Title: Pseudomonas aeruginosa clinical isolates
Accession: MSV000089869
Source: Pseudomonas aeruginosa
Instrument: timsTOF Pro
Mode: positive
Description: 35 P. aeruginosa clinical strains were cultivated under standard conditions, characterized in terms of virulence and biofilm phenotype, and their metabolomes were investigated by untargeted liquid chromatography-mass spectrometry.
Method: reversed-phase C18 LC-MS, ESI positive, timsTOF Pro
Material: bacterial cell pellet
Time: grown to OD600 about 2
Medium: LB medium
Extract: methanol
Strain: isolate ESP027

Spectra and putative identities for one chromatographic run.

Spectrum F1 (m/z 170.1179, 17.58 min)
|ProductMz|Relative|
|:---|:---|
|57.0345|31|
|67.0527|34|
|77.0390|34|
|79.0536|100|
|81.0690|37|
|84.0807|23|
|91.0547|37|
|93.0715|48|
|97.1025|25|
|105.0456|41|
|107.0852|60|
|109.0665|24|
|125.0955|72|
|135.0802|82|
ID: Ion formula C9H16NO2+; adduct and structure open.
Assigned peaks: 135.0802 = C9H11O+ loss of H2O + NH3; 125.0955 = C8H13O+ loss of CH3NO; 107.0852 = C8H11+ loss of CH5NO2; 91.0547 = C7H7+ loss of C2H9NO2; 84.0807 = C5H10N+ loss of C4H6O2; 79.0536 = C6H7+ loss of C3H9NO2; 77.0390 = C6H5+ loss of C3H11NO2; 57.0345 = C3H5O+

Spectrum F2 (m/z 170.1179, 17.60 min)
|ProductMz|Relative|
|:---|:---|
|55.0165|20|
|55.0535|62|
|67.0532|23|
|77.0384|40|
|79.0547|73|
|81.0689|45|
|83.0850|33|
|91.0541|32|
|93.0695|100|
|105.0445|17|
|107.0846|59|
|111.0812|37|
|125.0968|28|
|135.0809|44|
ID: Ion formula C9H16NO2+; adduct and structure open.
Assigned peaks: 135.0809 = C9H11O+ loss of H2O + NH3; 125.0968 = C8H13O+ loss of CH3NO; 111.0812 = C7H11O+ loss of C2H5NO; 93.0695 = C7H9+ loss of C2H7NO2; 91.0541 = C7H7+ loss of C2H9NO2; 83.0850 = C6H11+ loss of C3H5NO2; 79.0547 = C6H7+ loss of C3H9NO2; 77.0384 = C6H5+ loss of C3H11NO2; 55.0535 = C4H7+

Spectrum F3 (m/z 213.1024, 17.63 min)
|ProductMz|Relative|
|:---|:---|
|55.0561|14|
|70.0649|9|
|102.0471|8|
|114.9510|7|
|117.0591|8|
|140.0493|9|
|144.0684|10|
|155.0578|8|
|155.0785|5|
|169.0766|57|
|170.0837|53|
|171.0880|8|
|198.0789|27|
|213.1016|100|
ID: C13H12N2O, [M+H]+: Harmine or an isomer (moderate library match). COc1ccc2c(c1)[nH]c1c(C)nccc12. (Harmala alkaloids).
Assigned peaks: 213.1016 = precursor; 198.0789 = C12H10N2O+•; 170.0837 = C11H10N2+•; 169.0766 = C11H9N2+ loss of C2H4O; 144.0684 = C9H8N2+•
